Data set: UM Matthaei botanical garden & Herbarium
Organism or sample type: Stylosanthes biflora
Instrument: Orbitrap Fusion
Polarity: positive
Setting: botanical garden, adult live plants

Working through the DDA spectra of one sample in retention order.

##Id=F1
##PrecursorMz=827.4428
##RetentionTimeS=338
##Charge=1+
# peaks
85.029 ... 4 [C4H5O2+], 121.101 ... 5 [C9H13+],
141.018 ... 16 [C6H5O4+], 145.050 ... 6 [C6H9O4+],
163.060 ... 9 [C6H11O5+], 189.164 ... 5 [C14H21+],
229.158 ... 5, 417.315 ... 10 [C30H41O+],
423.325 ... 6 [C29H43O2+], 435.326 ... 68 [C30H43O2+],
441.336 ... 6 [C29H45O3+], 453.336 ... 100 [C30H45O3+],
471.347 ... 49 [C30H47O4+], 747.377 ... 5 [C36H59O16+ (loss of C6H8)]
Call: Composition C42H67O16+; not identified further. Confidence 1.00.

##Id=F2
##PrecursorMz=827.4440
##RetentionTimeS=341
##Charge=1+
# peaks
85.029 ... 8 [C4H5O2+], 91.040 ... 5 [C3H7O3+],
111.081 ... 5 [C7H11O+], 141.018 ... 17 [C6H5O4+],
145.050 ... 7 [C6H9O4+], 163.060 ... 8 [C6H11O5+],
201.164 ... 6 [C15H21+], 215.143 ... 7 [C15H19O+],
377.283 ... 6 [C27H37O+], 417.316 ... 8 [C30H41O+],
423.326 ... 6 [C29H43O2+], 435.326 ... 68 [C30H43O2+],
453.336 ... 100 [C30H45O3+], 471.347 ... 43 [C30H47O4+]
Call: Composition C42H67O16+; not identified further. Confidence 1.00.

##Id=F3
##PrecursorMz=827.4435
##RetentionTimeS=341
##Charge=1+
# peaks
85.029 ... 6 [C4H5O2+], 91.039 ... 6 [C3H7O3+],
109.101 ... 6 [C8H13+], 121.101 ... 6 [C9H13+],
127.039 ... 5 [C6H7O3+], 141.018 ... 16 [C6H5O4+],
145.050 ... 6 [C6H9O4+], 159.029 ... 5 [C6H7O5+],
163.060 ... 7 [C6H11O5+], 219.174 ... 6 [C15H23O+],
417.315 ... 12 [C30H41O+], 435.325 ... 62 [C30H43O2+],
453.336 ... 100 [C30H45O3+], 471.347 ... 42 [C30H47O4+]
Call: Composition C42H67O16+; not identified further. Confidence 1.00.

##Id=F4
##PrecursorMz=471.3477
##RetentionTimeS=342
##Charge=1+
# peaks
95.086 ... 6 [C7H11+], 109.101 ... 5 [C8H13+],
111.081 ... 4 [C7H11O+], 121.101 ... 6 [C9H13+],
139.111 ... 5 [C9H15O+], 161.132 ... 5 [C12H17+],
229.159 ... 4 [C16H21O+], 233.153 ... 5 [C15H21O2+],
336.092 ... 5, 407.334 ... 5,
417.315 ... 5 [C30H41O+ (loss of 3 H2O)], 435.326 ... 27 [C30H43O2+ (loss of 2 H2O)],
453.336 ... 51 [C30H45O3+ (loss of H2O)], 471.347 ... 100 [precursor]
Call: Composition C30H47O4+; not identified further. Possibly formed in the source. Confidence 1.00.

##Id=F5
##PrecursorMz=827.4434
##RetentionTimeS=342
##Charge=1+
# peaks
97.029 ... 7 [C5H5O2+], 141.018 ... 18 [C6H5O4+],
145.050 ... 7 [C6H9O4+], 159.029 ... 7 [C6H7O5+],
163.061 ... 10 [C6H11O5+], 201.164 ... 11 [C15H21+],
207.174 ... 7 [C14H23O+], 215.143 ... 8 [C15H19O+],
405.317 ... 7 [C29H41O+], 417.316 ... 17 [C30H41O+],
435.325 ... 62 [C30H43O2+], 453.336 ... 100 [C30H45O3+],
471.347 ... 49 [C30H47O4+], 747.607 ... 9
Call: Composition C42H67O16+; not identified further. Confidence 1.00.

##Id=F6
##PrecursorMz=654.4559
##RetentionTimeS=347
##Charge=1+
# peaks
86.097 ... 9 [C5H12N+], 115.087 ... 16 [C5H11N2O+],
185.164 ... 8 [C10H21N2O+], 213.160 ... 15 [C11H21N2O2+],
216.134 ... 19 [C9H18N3O3+], 227.175 ... 24 [C12H23N2O2+],
326.244 ... 31 [C17H32N3O3+], 329.218 ... 14 [C15H29N4O4+],
336.054 ... 14, 336.092 ... 13,
411.333 ... 9 [C22H43N4O3+], 541.368 ... 14,
636.444 ... 27 [C32H58N7O6+ (loss of H2O)], 654.454 ... 100 [precursor]
Call: Likely formula C32H59N7O7 ([M+H]+, ion C32H60N7O7+). Confidence 0.93.

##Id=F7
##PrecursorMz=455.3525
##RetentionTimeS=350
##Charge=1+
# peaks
95.086 ... 6 [C7H11+], 109.101 ... 4 [C8H13+],
121.101 ... 4 [C9H13+], 123.117 ... 3 [C9H15+],
135.117 ... 6 [C10H15+], 189.164 ... 3 [C14H21+],
191.180 ... 6 [C14H23+], 203.179 ... 6,
215.143 ... 3 [C15H19O+], 229.158 ... 3,
391.337 ... 4, 419.330 ... 19 [C30H43O+ (loss of 2 H2O)],
437.341 ... 66 [C30H45O2+ (loss of H2O)], 455.352 ... 100 [precursor]
Call: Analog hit: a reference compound | C=C(C)C1CCC2(C)C(CCC3C4(C)CCC(C)(C)C(O)C4CCC32C)C1(C)CCC(=O)O | [M+H]+ | delta -4.0313 | -H4. Formula C30H46O3, [M+H]+. Treat the relationship as a lead only.

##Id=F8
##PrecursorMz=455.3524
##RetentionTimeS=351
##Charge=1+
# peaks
81.070 ... 2 [C6H9+], 95.086 ... 4 [C7H11+],
109.101 ... 3 [C8H13+], 135.117 ... 3 [C10H15+],
175.148 ... 2 [C13H19+], 189.164 ... 2 [C14H21+],
191.179 ... 4 [C14H23+], 203.180 ... 3 [C15H23+],
229.160 ... 4 [C16H21O+], 391.337 ... 4 [C29H43+ (loss of CH2O2 + H2O)],
419.331 ... 11 [C30H43O+ (loss of 2 H2O)], 425.342 ... 2 [C29H45O2+ (loss of CH2O)],
437.341 ... 48 [C30H45O2+ (loss of H2O)], 455.352 ... 100 [precursor]
Call: Composition C30H47O3+; not identified further. Possibly formed in the source. Confidence 1.00.

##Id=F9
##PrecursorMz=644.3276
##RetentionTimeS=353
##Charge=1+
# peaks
95.086 ... 4, 115.039 ... 4 [C5H7O3+],
121.102 ... 4, 133.050 ... 4 [C5H9O4+],
137.096 ... 7 [C9H13O+], 150.076 ... 3,
165.091 ... 6 [C10H13O2+], 241.195 ... 10 [C18H25+],
251.179 ... 5 [C19H23+], 269.190 ... 18 [C19H25O+],
287.201 ... 17 [C19H27O2+], 297.185 ... 14 [C20H25O2+],
315.195 ... 47 [C20H27O3+], 333.206 ... 100 [C20H29O4+]
Call: Likely formula C31H46O13 ([M+NH4]+, ion C31H50NO13+). Confidence 0.99.

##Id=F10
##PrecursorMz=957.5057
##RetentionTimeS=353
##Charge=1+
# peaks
85.029 ... 5 [C4H5O2+], 129.055 ... 4,
141.018 ... 4, 437.341 ... 25 [C30H45O2+],
455.352 ... 100 [C30H47O3+], 473.362 ... 37 [C30H49O4+],
613.373 ... 4 [C36H53O8+], 631.384 ... 6 [C36H55O9+]
Call: Likely formula C48H76O19 ([M+H]+, ion C48H77O19+). Confidence 0.93.
Candidates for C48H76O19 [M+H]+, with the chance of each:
0.07 CC1OC(OC2C(OC3C(OC4CCC5(C)C(CCC6(C)C5CC=C5C7CC(C)(C)CC(O)C7(C)CC(=O)C56C)C4(C)CO)OC(C(=O)O)C(O)C3O)OC(CO)C(O)C2O)C(O)C(O)C1O
0.04 CC1OC(OC2C(OC3C(OC4CCC5(C)C(CCC6(C)C5C(=O)C=C5C7CC(C)(C)CC(O)C7(C)CCC56C)C4(C)CO)OC(C(=O)O)C(O)C3O)OC(CO)C(O)C2O)C(O)C(O)C1O
0.89 other

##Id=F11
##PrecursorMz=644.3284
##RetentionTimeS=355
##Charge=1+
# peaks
91.124 ... 5, 104.974 ... 4,
115.039 ... 5 [C5H7O3+], 130.055 ... 5,
167.070 ... 5 [C9H11O3+], 192.036 ... 5,
241.194 ... 9 [C18H25+], 251.178 ... 10 [C19H23+],
269.190 ... 16 [C19H25O+], 287.201 ... 13 [C19H27O2+],
297.185 ... 13 [C20H25O2+], 315.197 ... 36 [C20H27O3+],
333.206 ... 100 [C20H29O4+], 435.400 ... 6
Call: Likely formula C31H46O13 ([M+NH4]+, ion C31H50NO13+). Confidence 0.98.

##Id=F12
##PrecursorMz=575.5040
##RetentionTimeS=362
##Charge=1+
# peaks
57.071 ... 17 [C4H9+], 67.055 ... 16 [C5H7+],
69.071 ... 9 [C5H9+], 71.086 ... 17 [C5H11+],
81.071 ... 27 [C6H9+], 83.086 ... 12 [C6H11+],
85.102 ... 12 [C6H13+], 95.086 ... 35 [C7H11+],
109.102 ... 23 [C8H13+], 123.117 ... 16 [C9H15+],
239.236 ... 13 [C16H31O+], 336.107 ... 10,
336.145 ... 9, 575.503 ... 100 [precursor]
Call: Likely formula C37H68O5 ([M+H-H2O]+, ion C37H67O4+). Confidence 0.92.

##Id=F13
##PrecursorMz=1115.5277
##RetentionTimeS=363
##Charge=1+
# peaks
81.034 ... 8 [C5H5O+], 97.029 ... 6 [C5H5O2+],
109.029 ... 100 [C6H5O2+], 127.039 ... 47 [C6H7O3+],
139.039 ... 8 [C7H7O3+], 169.049 ... 38 [C8H9O4+],
187.060 ... 4, 229.070 ... 26 [C10H13O6+],
271.081 ... 3, 289.091 ... 20 [C12H17O8+],
417.318 ... 4, 435.325 ... 12 [C30H43O2+],
453.336 ... 20 [C30H45O3+], 471.347 ... 8 [C30H47O4+]
Call: Composition C54H83O24+; not identified further. Confidence 0.97.

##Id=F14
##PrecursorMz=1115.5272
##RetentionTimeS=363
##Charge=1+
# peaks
81.034 ... 7 [C5H5O+], 97.029 ... 5 [C5H5O2+],
109.029 ... 100 [C6H5O2+], 127.039 ... 49 [C6H7O3+],
139.039 ... 8 [C7H7O3+], 169.049 ... 38 [C8H9O4+],
187.060 ... 3, 211.060 ... 4 [C10H11O5+],
229.071 ... 24 [C10H13O6+], 289.092 ... 19 [C12H17O8+],
435.325 ... 13 [C30H43O2+], 453.336 ... 21 [C30H45O3+],
471.347 ... 10 [C30H47O4+]
Call: Composition C54H83O24+; not identified further. Confidence 0.97.

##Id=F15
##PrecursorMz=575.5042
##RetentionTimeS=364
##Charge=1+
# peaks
57.071 ... 26 [C4H9+], 67.055 ... 25 [C5H7+],
69.071 ... 11 [C5H9+], 71.086 ... 21 [C5H11+],
81.070 ... 39 [C6H9+], 83.086 ... 18 [C6H11+],
85.102 ... 14 [C6H13+], 95.086 ... 38 [C7H11+],
97.102 ... 12 [C7H13+], 109.101 ... 33 [C8H13+],
123.117 ... 14 [C9H15+], 239.237 ... 11 [C16H31O+],
336.103 ... 10, 575.503 ... 100 [precursor]
Call: Likely formula C37H68O5 ([M+H-H2O]+, ion C37H67O4+). Confidence 0.91.

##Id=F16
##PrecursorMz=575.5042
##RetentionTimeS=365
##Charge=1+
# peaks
57.071 ... 28 [C4H9+], 67.055 ... 24 [C5H7+],
69.071 ... 13 [C5H9+], 71.086 ... 26 [C5H11+],
81.070 ... 39 [C6H9+], 83.086 ... 14 [C6H11+],
85.102 ... 14 [C6H13+], 95.086 ... 51 [C7H11+],
109.102 ... 22 [C8H13+], 123.117 ... 14 [C9H15+],
239.237 ... 11 [C16H31O+], 263.236 ... 12 [C18H31O+],
336.146 ... 14, 575.502 ... 100 [precursor]
Call: Likely formula C37H68O5 ([M+H-H2O]+, ion C37H67O4+). Confidence 0.92.

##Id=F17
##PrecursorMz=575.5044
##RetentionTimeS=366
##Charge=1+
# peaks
57.071 ... 25 [C4H9+], 67.055 ... 22 [C5H7+],
69.071 ... 9 [C5H9+], 71.086 ... 15 [C5H11+],
81.070 ... 35 [C6H9+], 83.086 ... 12 [C6H11+],
85.102 ... 14 [C6H13+], 95.086 ... 31 [C7H11+],
97.102 ... 10 [C7H13+], 109.101 ... 23 [C8H13+],
123.117 ... 13 [C9H15+], 239.237 ... 8 [C16H31O+],
336.065 ... 9, 575.504 ... 100 [precursor]
Call: Likely formula C37H68O5 ([M+H-H2O]+, ion C37H67O4+). Confidence 0.93.

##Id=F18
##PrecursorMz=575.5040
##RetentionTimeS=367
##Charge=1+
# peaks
57.071 ... 28 [C4H9+], 67.055 ... 24 [C5H7+],
69.071 ... 14 [C5H9+], 71.086 ... 20 [C5H11+],
81.070 ... 46 [C6H9+], 83.086 ... 15 [C6H11+],
85.102 ... 14 [C6H13+], 95.086 ... 51 [C7H11+],
97.102 ... 10 [C7H13+], 109.101 ... 27 [C8H13+],
121.102 ... 9 [C9H13+], 123.117 ... 19 [C9H15+],
137.132 ... 10 [C10H17+], 575.503 ... 100 [precursor]
Call: Likely formula C37H68O5 ([M+H-H2O]+, ion C37H67O4+). Confidence 0.94.

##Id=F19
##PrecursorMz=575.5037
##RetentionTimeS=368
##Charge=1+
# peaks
57.071 ... 21 [C4H9+], 67.055 ... 25 [C5H7+],
69.071 ... 13 [C5H9+], 71.086 ... 22 [C5H11+],
81.070 ... 39 [C6H9+], 83.086 ... 15 [C6H11+],
85.102 ... 14 [C6H13+], 93.070 ... 8 [C7H9+],
95.086 ... 39 [C7H11+], 97.102 ... 15 [C7H13+],
109.102 ... 20 [C8H13+], 123.117 ... 17 [C9H15+],
263.237 ... 10 [C18H31O+], 575.503 ... 100 [precursor]
Call: Likely formula C37H68O5 ([M+H-H2O]+, ion C37H67O4+). Confidence 0.93.

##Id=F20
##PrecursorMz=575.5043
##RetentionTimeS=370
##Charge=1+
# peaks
57.071 ... 27 [C4H9+], 67.055 ... 22 [C5H7+],
69.071 ... 13 [C5H9+], 71.086 ... 23 [C5H11+],
81.071 ... 45 [C6H9+], 83.086 ... 22 [C6H11+],
85.102 ... 17 [C6H13+], 95.086 ... 43 [C7H11+],
97.102 ... 8 [C7H13+], 109.101 ... 26 [C8H13+],
123.117 ... 16 [C9H15+], 239.238 ... 12 [C16H31O+],
263.236 ... 9 [C18H31O+], 575.504 ... 100 [precursor]
Call: Likely formula C37H68O5 ([M+H-H2O]+, ion C37H67O4+). Confidence 0.94.

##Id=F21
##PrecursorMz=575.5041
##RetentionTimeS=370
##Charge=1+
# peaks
57.071 ... 22 [C4H9+], 67.055 ... 23 [C5H7+],
69.071 ... 12 [C5H9+], 71.086 ... 21 [C5H11+],
81.071 ... 46 [C6H9+], 83.086 ... 18 [C6H11+],
85.102 ... 15 [C6H13+], 95.086 ... 48 [C7H11+],
109.102 ... 21 [C8H13+], 123.117 ... 17 [C9H15+],
239.237 ... 17 [C16H31O+], 263.237 ... 11 [C18H31O+],
336.106 ... 11, 575.504 ... 100 [precursor]
Call: Likely formula C37H68O5 ([M+H-H2O]+, ion C37H67O4+). Confidence 0.93.

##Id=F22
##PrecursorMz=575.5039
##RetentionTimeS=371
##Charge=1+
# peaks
57.071 ... 23 [C4H9+], 67.055 ... 23 [C5H7+],
69.071 ... 12 [C5H9+], 71.086 ... 20 [C5H11+],
81.070 ... 34 [C6H9+], 83.086 ... 19 [C6H11+],
85.102 ... 16 [C6H13+], 95.086 ... 35 [C7H11+],
97.101 ... 10 [C7H13+], 109.101 ... 20 [C8H13+],
123.117 ... 16 [C9H15+], 239.236 ... 8 [C16H31O+],
263.237 ... 10 [C18H31O+], 575.503 ... 100 [precursor]
Call: Likely formula C37H68O5 ([M+H-H2O]+, ion C37H67O4+). Class: Glycerolipids. Confidence 0.94.

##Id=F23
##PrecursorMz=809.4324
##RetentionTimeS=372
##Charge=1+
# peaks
85.029 ... 4, 141.018 ... 7 [C6H5O4+],
163.060 ... 5 [C6H11O5+], 223.257 ... 4,
336.156 ... 7, 336.191 ... 5,
362.699 ... 4, 417.316 ... 5 [C30H41O+],
435.326 ... 37 [C30H43O2+], 453.336 ... 100 [C30H45O3+],
471.347 ... 36 [C30H47O4+], 670.439 ... 4,
707.753 ... 4, 746.274 ... 7
Call: Composition C42H65O15+; not identified further. Confidence 0.99.
Candidates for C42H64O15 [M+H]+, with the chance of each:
0.26 CC12CC(OC1=O)C1(C)CCC3(C)C(=CCC4C5(C)CCC(OC6OC(C(=O)O)C(O)C(O)C6OC6OC(CO)C(O)C(O)C6O)C(C)(CO)C5CCC43C)C1C2
0.07 CC1(C(=O)O)CCC2(C)CCC3(C)C(=C2C1)C=CC1C2(C)CCC(OC4OC(C(=O)O)C(O)C(O)C4OC4OC(CO)C(O)C(O)C4O)C(C)(CO)C2CCC13C (in silico)
0.67 other

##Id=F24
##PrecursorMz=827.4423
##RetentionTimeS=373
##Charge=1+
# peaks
85.029 ... 7 [C4H5O2+], 91.040 ... 5 [C3H7O3+],
127.039 ... 6 [C6H7O3+], 141.018 ... 17 [C6H5O4+],
145.050 ... 5 [C6H9O4+], 163.060 ... 6 [C6H11O5+],
189.163 ... 5 [C14H21+], 201.164 ... 5 [C15H21+],
215.142 ... 5 [C15H19O+], 417.314 ... 8 [C30H41O+],
435.326 ... 66 [C30H43O2+], 441.337 ... 5 [C29H45O3+],
453.336 ... 100 [C30H45O3+], 471.347 ... 39 [C30H47O4+]
Call: Composition C42H67O16+; not identified further. Confidence 1.00.

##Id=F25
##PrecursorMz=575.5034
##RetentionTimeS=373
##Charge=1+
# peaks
57.071 ... 24 [C4H9+], 67.055 ... 18 [C5H7+],
69.071 ... 11 [C5H9+], 71.086 ... 19 [C5H11+],
81.070 ... 33 [C6H9+], 83.086 ... 14 [C6H11+],
85.102 ... 14 [C6H13+], 95.086 ... 42 [C7H11+],
97.101 ... 8 [C7H13+], 109.102 ... 17 [C8H13+],
123.117 ... 14 [C9H15+], 137.132 ... 9 [C10H17+],
239.238 ... 9 [C16H31O+], 575.503 ... 100 [precursor]
Call: Likely formula C37H68O5 ([M+H-H2O]+, ion C37H67O4+). Confidence 0.94.

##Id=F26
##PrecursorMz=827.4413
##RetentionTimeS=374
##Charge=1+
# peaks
85.029 ... 6 [C4H5O2+], 91.039 ... 6 [C3H7O3+],
97.029 ... 5 [C5H5O2+], 127.039 ... 6 [C6H7O3+],
141.018 ... 18 [C6H5O4+], 145.049 ... 7 [C6H9O4+],
163.060 ... 8 [C6H11O5+], 201.164 ... 6 [C15H21+],
417.316 ... 11 [C30H41O+], 423.324 ... 6 [C29H43O2+],
435.325 ... 72 [C30H43O2+], 441.335 ... 6 [C29H45O3+],
453.336 ... 100 [C30H45O3+], 471.347 ... 43 [C30H47O4+]
Call: Composition C42H67O16+; not identified further. Confidence 1.00.

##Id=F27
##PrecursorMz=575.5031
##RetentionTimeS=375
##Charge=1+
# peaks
57.071 ... 24 [C4H9+], 67.055 ... 23 [C5H7+],
69.071 ... 11 [C5H9+], 71.086 ... 21 [C5H11+],
81.070 ... 35 [C6H9+], 83.086 ... 18 [C6H11+],
85.102 ... 14 [C6H13+], 95.086 ... 39 [C7H11+],
97.101 ... 10 [C7H13+], 109.101 ... 25 [C8H13+],
123.117 ... 19 [C9H15+], 239.236 ... 15 [C16H31O+],
263.236 ... 10 [C18H31O+], 575.503 ... 100 [precursor]
Call: Likely formula C37H68O5 ([M+H-H2O]+, ion C37H67O4+). Confidence 0.94.

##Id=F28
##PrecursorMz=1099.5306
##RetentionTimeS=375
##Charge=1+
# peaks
81.034 ... 6 [C5H5O+], 97.029 ... 7 [C5H5O2+],
109.029 ... 100 [C6H5O2+], 127.039 ... 44 [C6H7O3+],
139.039 ... 11 [C7H7O3+], 169.049 ... 37 [C8H9O4+],
229.071 ... 17 [C10H13O6+], 289.092 ... 7 [C12H17O8+],
336.127 ... 8, 336.161 ... 12,
455.349 ... 7, 459.014 ... 6,
690.015 ... 7, 746.201 ... 7
Call: Composition C54H83O23+; not identified further. Confidence 0.97.

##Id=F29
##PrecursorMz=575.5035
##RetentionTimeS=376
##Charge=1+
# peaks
57.071 ... 20 [C4H9+], 67.055 ... 27 [C5H7+],
69.070 ... 12 [C5H9+], 71.086 ... 23 [C5H11+],
81.070 ... 30 [C6H9+], 83.086 ... 15 [C6H11+],
85.101 ... 14 [C6H13+], 95.086 ... 45 [C7H11+],
97.101 ... 11 [C7H13+], 109.101 ... 24 [C8H13+],
123.117 ... 20 [C9H15+], 239.236 ... 13 [C16H31O+],
263.236 ... 8 [C18H31O+], 575.503 ... 100 [precursor]
Call: Likely formula C37H68O5 ([M+H-H2O]+, ion C37H67O4+). Class: Glycerolipids. Confidence 0.94.

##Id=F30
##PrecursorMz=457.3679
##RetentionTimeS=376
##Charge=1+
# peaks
109.102 ... 29 [C8H13+], 173.133 ... 14 [C13H17+],
187.148 ... 14 [C14H19+], 189.164 ... 17 [C14H21+],
191.180 ... 27 [C14H23+], 199.148 ... 19 [C15H19+],
201.164 ... 13 [C15H21+], 203.179 ... 25 [C15H23+],
207.174 ... 13 [C14H23O+], 213.164 ... 32 [C16H21+],
217.158 ... 20 [C15H21O+], 231.174 ... 29 [C16H23O+],
421.347 ... 100 [C30H45O+ (loss of 2 H2O)], 439.357 ... 85 [C30H47O2+ (loss of H2O)]
Call: Composition C30H49O3+; not identified further. Confidence 1.00.

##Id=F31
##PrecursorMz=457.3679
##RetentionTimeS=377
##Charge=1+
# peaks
109.101 ... 30 [C8H13+], 133.101 ... 16 [C10H13+],
159.117 ... 16 [C12H15+], 173.132 ... 18 [C13H17+],
187.148 ... 18 [C14H19+], 191.179 ... 28 [C14H23+],
199.148 ... 25 [C15H19+], 201.164 ... 18 [C15H21+],
203.179 ... 20 [C15H23+], 213.163 ... 40 [C16H21+],
231.174 ... 20 [C16H23O+], 421.346 ... 93 [C30H45O+ (loss of 2 H2O)],
439.357 ... 100 [C30H47O2+ (loss of H2O)], 457.366 ... 17 [precursor]
Call: Composition C30H49O3+; not identified further. Confidence 1.00.

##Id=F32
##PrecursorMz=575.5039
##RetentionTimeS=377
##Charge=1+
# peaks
57.071 ... 19 [C4H9+], 67.055 ... 23 [C5H7+],
69.071 ... 11 [C5H9+], 71.086 ... 25 [C5H11+],
81.070 ... 42 [C6H9+], 83.086 ... 14 [C6H11+],
85.102 ... 19 [C6H13+], 95.086 ... 45 [C7H11+],
97.101 ... 11 [C7H13+], 109.102 ... 20 [C8H13+],
123.117 ... 16 [C9H15+], 239.237 ... 12 [C16H31O+],
336.145 ... 9, 575.503 ... 100 [precursor]
Call: Likely formula C37H68O5 ([M+H-H2O]+, ion C37H67O4+). Confidence 0.94.

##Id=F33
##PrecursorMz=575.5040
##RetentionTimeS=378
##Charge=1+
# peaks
57.071 ... 29 [C4H9+], 67.055 ... 18 [C5H7+],
71.086 ... 18 [C5H11+], 81.070 ... 35 [C6H9+],
83.086 ... 13 [C6H11+], 85.102 ... 16 [C6H13+],
95.086 ... 41 [C7H11+], 97.101 ... 11 [C7H13+],
109.101 ... 23 [C8H13+], 123.117 ... 19 [C9H15+],
239.237 ... 11 [C16H31O+], 263.236 ... 13 [C18H31O+],
336.142 ... 9, 575.503 ... 100 [precursor]
Call: Likely formula C37H68O5 ([M+H-H2O]+, ion C37H67O4+). Confidence 0.93.
